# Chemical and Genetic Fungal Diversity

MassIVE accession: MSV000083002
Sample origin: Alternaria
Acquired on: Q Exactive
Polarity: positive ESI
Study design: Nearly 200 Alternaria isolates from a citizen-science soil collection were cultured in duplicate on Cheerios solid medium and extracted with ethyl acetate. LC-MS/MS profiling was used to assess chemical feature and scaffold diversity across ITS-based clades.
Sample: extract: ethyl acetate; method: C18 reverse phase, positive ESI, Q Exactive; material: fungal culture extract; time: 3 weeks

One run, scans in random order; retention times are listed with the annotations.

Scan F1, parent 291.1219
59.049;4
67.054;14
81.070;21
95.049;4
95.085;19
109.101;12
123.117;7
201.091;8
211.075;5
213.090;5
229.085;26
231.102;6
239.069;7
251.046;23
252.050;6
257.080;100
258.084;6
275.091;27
The ion is C16H19O5+. Retention 11.2 min.
Peaks:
59.049 C3H7O+
67.054 C5H7+
81.070 C6H9+
95.085 C7H11+
109.101 C8H13+
123.117 C9H15+
201.091 C13H13O2+
211.075 C14H11O2+
213.090 C14H13O2+
229.085 C14H13O3+
231.102 C14H15O3+
239.069 C15H11O3+
257.080 C15H13O4+
275.091 C15H15O5+

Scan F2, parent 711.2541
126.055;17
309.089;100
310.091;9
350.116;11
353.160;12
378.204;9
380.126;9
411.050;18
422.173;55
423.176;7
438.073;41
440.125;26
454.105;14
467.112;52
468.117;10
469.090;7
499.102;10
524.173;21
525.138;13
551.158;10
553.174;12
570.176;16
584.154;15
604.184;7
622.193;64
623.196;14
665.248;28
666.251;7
Best formula C27H42N4O18 as [M+H]+; not identified further. Retention 4.6 min.
Peaks:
126.055 C6H8NO2+
309.089 C5H17N4O11+
411.050 C12H15N2O14+
438.073 C11H20NO17+
440.125 C15H24N2O13+•
454.105 C15H22N2O14+•
467.112 C16H23N2O14+
499.102 C16H23N2O16+
525.138 C15H29N2O18+
570.176 C20H32N3O16+
584.154 C20H30N3O17+
622.193 C23H34N4O16+•
665.248 C26H41N4O16+

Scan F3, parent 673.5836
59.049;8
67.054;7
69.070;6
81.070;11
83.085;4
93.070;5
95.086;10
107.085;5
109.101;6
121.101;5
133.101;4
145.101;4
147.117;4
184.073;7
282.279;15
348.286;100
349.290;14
The ion is C40H78N2NaO4+. Another ion of the same compound would help confirm this. Retention 7.7 min.
Peaks:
59.049 C3H7O+
67.054 C5H7+
69.070 C5H9+
81.070 C6H9+
93.070 C7H9+
95.086 C7H11+
107.085 C8H11+
109.101 C8H13+
147.117 C11H15+
282.279 C18H36NO+
348.286 C20H39NNaO2+

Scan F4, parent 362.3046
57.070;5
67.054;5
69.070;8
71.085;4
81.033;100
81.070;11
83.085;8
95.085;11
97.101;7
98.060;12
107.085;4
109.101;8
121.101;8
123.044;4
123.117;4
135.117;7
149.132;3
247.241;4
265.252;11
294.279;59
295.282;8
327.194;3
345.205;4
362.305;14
The ion is C23H40NO2+. Retention 8.7 min.
Peaks:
57.070 C4H9+
67.054 C5H7+
69.070 C5H9+
81.033 C5H5O+
81.070 C6H9+
83.085 C6H11+
95.085 C7H11+
97.101 C7H13+
98.060 C5H8NO+
109.101 C8H13+
135.117 C10H15+
247.241 C18H31+
265.252 C18H33O+
294.279 C19H36NO+
362.305 C23H40NO2+ precursor

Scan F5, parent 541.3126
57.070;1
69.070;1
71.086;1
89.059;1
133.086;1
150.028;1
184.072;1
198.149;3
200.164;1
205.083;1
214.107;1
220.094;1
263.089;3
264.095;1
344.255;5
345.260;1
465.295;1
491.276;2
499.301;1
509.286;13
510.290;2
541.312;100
Likely formula C30H46O7 ([M+Na]+, ion C30H46NaO7+). Retention 6.8 min.
Peaks:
57.070 C4H9+
69.070 C5H9+
71.086 C5H11+
205.083 C10H14NaO3+
263.089 C12H16NaO5+
465.295 C28H42NaO4+
499.301 C28H44NaO6+
509.286 C29H42NaO6+
541.312 C30H46NaO7+ precursor

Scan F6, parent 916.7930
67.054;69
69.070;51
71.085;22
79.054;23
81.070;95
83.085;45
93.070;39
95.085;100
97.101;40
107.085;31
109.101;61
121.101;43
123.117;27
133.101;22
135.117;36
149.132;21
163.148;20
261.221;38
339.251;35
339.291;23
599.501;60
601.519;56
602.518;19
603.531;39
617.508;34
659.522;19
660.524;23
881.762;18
The ion is C57H106NO7+. Likely class: Glycerolipids. Retention 11.8 min.
Peaks:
67.054 C5H7+
69.070 C5H9+
71.085 C5H11+
79.054 C6H7+
81.070 C6H9+
83.085 C6H11+
93.070 C7H9+
95.085 C7H11+
97.101 C7H13+
107.085 C8H11+
109.101 C8H13+
123.117 C9H15+
133.101 C10H13+
135.117 C10H15+
149.132 C11H17+
163.148 C12H19+
261.221 C18H29O+
339.251 C20H35O4+
339.291 C24H37N+•
599.501 C39H67O4+
601.519 C39H69O4+
659.522 C41H71O6+

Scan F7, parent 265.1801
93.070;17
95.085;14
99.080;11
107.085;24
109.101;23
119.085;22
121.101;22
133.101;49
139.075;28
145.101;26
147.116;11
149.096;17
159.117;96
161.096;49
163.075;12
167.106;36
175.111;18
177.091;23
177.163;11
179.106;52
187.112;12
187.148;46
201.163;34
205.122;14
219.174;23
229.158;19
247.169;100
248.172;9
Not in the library, but it fragments like 9a-hydroxy-3,4a,5-trimethyl-5,6,7,8,8a,9-hexahydro-4H-benzo[f][1]benzofuran-2-one (CC1=C2CC3(C)C(C)CCCC3CC2(O)OC1=O) offset by +14.0157 = +CH2. Likely C16H24O3, observed as [M+H]+. The formula is firmer than the structure. Retention 4.1 min.
Peaks:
93.070 C7H9+
95.085 C7H11+
107.085 C8H11+
109.101 C8H13+
119.085 C9H11+
133.101 C10H13+
145.101 C11H13+
147.116 C11H15+
149.096 C10H13O+
159.117 C12H15+
161.096 C11H13O+
163.075 C10H11O2+
177.091 C11H13O2+
177.163 C13H21+
179.106 C11H15O2+
187.112 C13H15O+
187.148 C14H19+
201.163 C15H21+
205.122 C13H17O2+
219.174 C15H23O+
229.158 C16H21O+
247.169 C16H23O2+

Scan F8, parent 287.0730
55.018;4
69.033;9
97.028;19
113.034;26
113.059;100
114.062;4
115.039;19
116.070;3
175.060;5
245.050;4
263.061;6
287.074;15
The ion is C10H16NaO8+. Another ion of the same compound would help confirm this. Retention 0.6 min.
Peaks:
55.018 C3H3O+
69.033 C4H5O+
97.028 C5H5O2+
113.059 C6H9O2+
115.039 C5H7O3+
175.060 C7H11O5+
287.074 C10H16NaO8+ precursor

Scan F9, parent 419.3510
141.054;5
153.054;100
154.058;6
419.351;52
Likely formula C27H46O3 ([M+H]+, ion C27H47O3+). Retention 10.2 min.
Ranked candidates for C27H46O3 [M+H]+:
CCCCCCCCCCCCCCCCCCCCC1=CC(=O)C=C(OC)C1=O (in silico) 0.08
COc1c(O)cc(O)cc1CCC(C)CCCC(C)CCCC(C)CCC=C(C)C 0.04
not listed 0.88
Peaks:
141.054 C7H9O3+
153.054 C8H9O3+
419.351 C27H47O3+ precursor
